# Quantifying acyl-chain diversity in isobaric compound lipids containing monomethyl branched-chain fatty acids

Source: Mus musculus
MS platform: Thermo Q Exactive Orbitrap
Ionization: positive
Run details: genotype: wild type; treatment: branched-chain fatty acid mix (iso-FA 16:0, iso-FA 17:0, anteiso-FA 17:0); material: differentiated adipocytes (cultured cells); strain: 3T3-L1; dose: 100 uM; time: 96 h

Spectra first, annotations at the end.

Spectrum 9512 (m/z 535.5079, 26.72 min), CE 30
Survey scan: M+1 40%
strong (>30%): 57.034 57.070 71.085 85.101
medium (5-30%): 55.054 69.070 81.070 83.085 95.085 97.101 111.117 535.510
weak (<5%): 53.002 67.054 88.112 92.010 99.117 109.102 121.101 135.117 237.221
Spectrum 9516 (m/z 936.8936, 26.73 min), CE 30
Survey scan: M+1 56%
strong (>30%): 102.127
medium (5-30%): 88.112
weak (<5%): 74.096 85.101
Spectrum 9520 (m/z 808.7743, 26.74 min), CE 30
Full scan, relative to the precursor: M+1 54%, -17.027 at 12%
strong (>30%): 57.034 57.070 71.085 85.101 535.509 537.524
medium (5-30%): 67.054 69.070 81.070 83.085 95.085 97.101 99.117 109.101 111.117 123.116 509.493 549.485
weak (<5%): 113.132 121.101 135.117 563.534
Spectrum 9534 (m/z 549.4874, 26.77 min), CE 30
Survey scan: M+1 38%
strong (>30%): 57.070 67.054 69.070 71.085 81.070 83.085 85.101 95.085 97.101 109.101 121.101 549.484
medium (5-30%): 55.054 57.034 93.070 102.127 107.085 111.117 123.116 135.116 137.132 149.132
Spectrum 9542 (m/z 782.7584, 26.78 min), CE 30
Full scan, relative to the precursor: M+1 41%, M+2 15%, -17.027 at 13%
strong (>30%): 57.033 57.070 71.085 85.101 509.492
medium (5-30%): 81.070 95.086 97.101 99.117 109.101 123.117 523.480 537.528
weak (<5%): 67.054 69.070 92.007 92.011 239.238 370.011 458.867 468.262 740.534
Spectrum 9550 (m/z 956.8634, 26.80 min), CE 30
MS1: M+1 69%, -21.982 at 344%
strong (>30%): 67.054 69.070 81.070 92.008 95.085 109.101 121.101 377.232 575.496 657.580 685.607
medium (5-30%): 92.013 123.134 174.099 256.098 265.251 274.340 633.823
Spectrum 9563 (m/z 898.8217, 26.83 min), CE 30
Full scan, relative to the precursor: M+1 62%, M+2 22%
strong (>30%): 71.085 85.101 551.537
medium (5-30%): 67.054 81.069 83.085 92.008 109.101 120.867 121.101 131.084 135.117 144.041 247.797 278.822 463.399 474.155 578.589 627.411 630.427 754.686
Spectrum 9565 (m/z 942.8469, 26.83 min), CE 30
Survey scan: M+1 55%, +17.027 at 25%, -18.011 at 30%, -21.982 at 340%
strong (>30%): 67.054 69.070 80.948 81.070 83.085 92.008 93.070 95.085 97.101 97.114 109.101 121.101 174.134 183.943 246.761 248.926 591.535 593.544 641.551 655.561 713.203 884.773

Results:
9512 (535.5079): The ion is best explained as C35H67O3+. May be an in-source fragment of 9520.
Fragment ions: 55.054 = C4H7+ | 57.034 = C3H5O+ | 57.070 = C4H9+ | 69.070 = C5H9+ | 71.085 = C5H11+ | 81.070 = C6H9+ | 83.085 = C6H11+ | 85.101 = C6H13+ | 95.085 = C7H11+ | 97.101 = C7H13+ | 99.117 = C7H15+ | 109.102 = C8H13+ | 111.117 = C8H15+ | 535.510 = C35H67O3+ precursor
9516 (936.8936): Ion formula C59H118NO6+; adduct and structure open. Class: Glycerolipids.
Fragment ions: 85.101 = C6H13+
9520 (808.7743): Ion C51H102NO5+, likely [M+NH4]+ of C51H98O5; structure open. Confidence 0.98.
Fragment ions: 57.034 = C3H5O+ | 57.070 = C4H9+ | 67.054 = C5H7+ | 69.070 = C5H9+ | 71.085 = C5H11+ | 81.070 = C6H9+ | 83.085 = C6H11+ | 85.101 = C6H13+ | 95.085 = C7H11+ | 97.101 = C7H13+ | 99.117 = C7H15+ | 109.101 = C8H13+ | 111.117 = C8H15+ | 123.116 = C9H15+ | 509.493 = C33H65O3+ | 535.509 = C35H67O3+ | 537.524 = C35H69O3+
9534 (549.4874): Ion C35H65O4+, likely [M+H-H2O]+ of C35H66O5; structure open. Class: Glycerolipids. Confidence 0.97.
Fragment ions: 55.054 = C4H7+ | 57.034 = C3H5O+ | 57.070 = C4H9+ | 67.054 = C5H7+ | 69.070 = C5H9+ | 71.085 = C5H11+ | 81.070 = C6H9+ | 83.085 = C6H11+ | 85.101 = C6H13+ | 93.070 = C7H9+ | 95.085 = C7H11+ | 97.101 = C7H13+ | 107.085 = C8H11+ | 109.101 = C8H13+ | 111.117 = C8H15+ | 121.101 = C9H13+ | 123.116 = C9H15+ | 135.116 = C10H15+ | 137.132 = C10H17+ | 149.132 = C11H17+ | 549.484 = C35H65O4+ precursor
9542 (782.7584): Ion C49H100NO5+, likely [M+NH4]+ of C49H96O5; structure open.
Fragment ions: 57.033 = C3H5O+ | 57.070 = C4H9+ | 67.054 = C5H7+ | 69.070 = C5H9+ | 71.085 = C5H11+ | 81.070 = C6H9+ | 85.101 = C6H13+ | 95.086 = C7H11+ | 97.101 = C7H13+ | 99.117 = C7H15+ | 109.101 = C8H13+ | 123.117 = C9H15+ | 509.492 = C33H65O3+
9550 (956.8634): Ion formula C61H114NO6+; adduct and structure open. Confidence 1.00.
Fragment ions: 67.054 = C5H7+ | 69.070 = C5H9+ | 81.070 = C6H9+ | 95.085 = C7H11+ | 109.101 = C8H13+ | 121.101 = C9H13+ | 377.232 = C22H33O5+ | 657.580 = C43H77O4+
9563 (898.8217): Ion formula C58H108NO5+; adduct and structure open. Another ion of the same compound would help confirm this.
Fragment ions: 67.054 = C5H7+ | 71.085 = C5H11+ | 81.069 = C6H9+ | 83.085 = C6H11+ | 85.101 = C6H13+ | 109.101 = C8H13+ | 121.101 = C9H13+ | 131.084 = C10H11+ | 135.117 = C10H15+ | 463.399 = C29H53NO3+• | 551.537 = C36H71O3+
9565 (942.8469): Ion formula C60H112NO6+; adduct and structure open. Confidence 1.00.
Possible structures for C60H111NO6 [M+H]+ (probability): CCCCCCCCC=CCCCCCCCC(=O)OCCN(CCOC(=O)CCCCCCCC=CCCCCCCCC)CCOC(=O)CCCCCCCC=CCCCCCCCC, p=0.30 | none of these, p=0.70
Fragment ions: 67.054 = C5H7+ | 69.070 = C5H9+ | 81.070 = C6H9+ | 83.085 = C6H11+ | 93.070 = C7H9+ | 95.085 = C7H11+ | 97.101 = C7H13+ | 109.101 = C8H13+ | 121.101 = C9H13+ | 591.535 = C38H71O4+ | 641.551 = C42H73O4+
